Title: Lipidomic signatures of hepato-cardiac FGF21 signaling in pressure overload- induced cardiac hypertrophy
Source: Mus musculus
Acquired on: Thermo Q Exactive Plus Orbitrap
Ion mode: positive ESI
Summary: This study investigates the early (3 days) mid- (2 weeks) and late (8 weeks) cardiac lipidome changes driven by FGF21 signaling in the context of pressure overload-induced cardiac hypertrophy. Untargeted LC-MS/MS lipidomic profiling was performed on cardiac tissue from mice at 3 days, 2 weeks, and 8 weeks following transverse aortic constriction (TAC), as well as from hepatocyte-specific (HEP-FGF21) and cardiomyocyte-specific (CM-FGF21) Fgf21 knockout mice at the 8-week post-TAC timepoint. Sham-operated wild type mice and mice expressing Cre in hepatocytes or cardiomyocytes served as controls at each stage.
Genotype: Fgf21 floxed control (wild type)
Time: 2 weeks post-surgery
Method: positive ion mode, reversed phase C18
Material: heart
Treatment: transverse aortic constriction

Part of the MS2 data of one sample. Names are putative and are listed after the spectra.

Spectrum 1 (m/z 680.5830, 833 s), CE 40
57.0707	21	C4H9+
67.0550	37	C5H7+
69.0706	10	C5H9+
71.0498	16	C4H7O+
71.0862	11	C5H11+
79.0548	12	C6H7+
81.0704	44	C6H9+
88.1126	100
93.0704	10	C7H9+
95.0859	34	C7H11+
109.1014	15	C8H13+
383.3146	63	C23H43O4+
407.3143	95
575.5022	40	C37H67O4+
Spectrum 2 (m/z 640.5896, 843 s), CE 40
55.0550	18	C4H7+
57.0707	37	C4H9+
67.0550	20	C5H7+
69.0707	33	C5H9+
71.0861	22	C5H11+
81.0706	34	C6H9+
83.0862	23	C6H11+
88.1125	18
95.0859	36	C7H11+
102.1280	44
311.2944	25	C20H39O2+
339.2885	88
341.3041	100	C21H41O3+
605.5473	54
Spectrum 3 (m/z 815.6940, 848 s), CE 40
60.0816	5	C3H10N+
86.0969	28	C5H12N+
124.9998	22	C2H6O4P+
184.0730	100	C5H15NO4P+
Spectrum 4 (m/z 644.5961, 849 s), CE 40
57.0706	1	C4H9+
88.1126	2	C5H14N+
89.0602	1
102.1279	1	C6H16N+
145.0095	1
644.5940	100	C40H79NNaO3+ (precursor)
Spectrum 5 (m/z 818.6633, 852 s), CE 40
60.0816	5	C3H10N+
71.0737	5
86.0969	29	C5H12N+
98.9846	5	H4O4P+
124.9998	23	C2H6O4P+
184.0730	100	C5H15NO4P+
185.0765	12
186.0776	7
Spectrum 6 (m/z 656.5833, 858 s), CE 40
57.0707	27	C4H9+
67.0549	11	C5H7+
69.0705	8	C5H9+
71.0497	10	C4H7O+
71.0861	12	C5H11+
81.0704	11	C6H9+
83.0861	9	C6H11+
85.1018	8	C6H13+
88.1124	10
95.0859	15	C7H11+
97.1016	7	C7H13+
109.1011	11	C8H13+
383.3147	100	C23H43O4+
551.5031	25	C35H67O4+
Spectrum 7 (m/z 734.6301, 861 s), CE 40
55.0552	21	C4H7+
67.0550	60	C5H7+
69.0706	29	C5H9+
71.0863	38	C5H11+
79.0548	24	C6H7+
81.0704	55	C6H9+
83.0861	16	C6H11+
93.0705	17	C7H9+
95.0859	44	C7H11+
99.0808	18	C6H11O+
184.0731	53
435.3458	100	C27H47O4+
437.3612	87
601.5180	60	C39H69O4+
Spectrum 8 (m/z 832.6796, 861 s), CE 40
60.0816	5	C3H10N+
86.0970	29	C5H12N+
98.9845	5	H4O4P+
124.9999	20	C2H6O4P+
184.0730	100	C5H15NO4P+
185.0768	5

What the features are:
1 (680.5830): Composition C41H78NO6+; not identified further. Likely class: Glycerolipids.
2 (640.5896): Composition C39H78NO5+; not identified further. Likely class: Glycerolipids.
3 (815.6940): Lipid SM 42:1;O2 (C47H95N2O6P, [M+H]+); chains and positions are not fixed.
4 (644.5961): Lipid Cer 40:1;O2 (C40H79NO3, [M+Na]+); chains and positions are not fixed. Another ion of the same compound would help confirm this.
5 (818.6633): PC 38:0, C46H92NO8P, [M+H]+; phosphatidylcholine by its class-specific fragments.
6 (656.5833): Ion C39H78NO6+, likely [M+NH4]+ of C39H74O6; structure open.
7 (734.6301): triacylglycerol; TG 42:3; C45H80O6; [M+NH4]+.
8 (832.6796): Fragments are those of a phosphatidylcholine. Mass fits PC 39:0, C47H94NO8P, as [M+H]+.
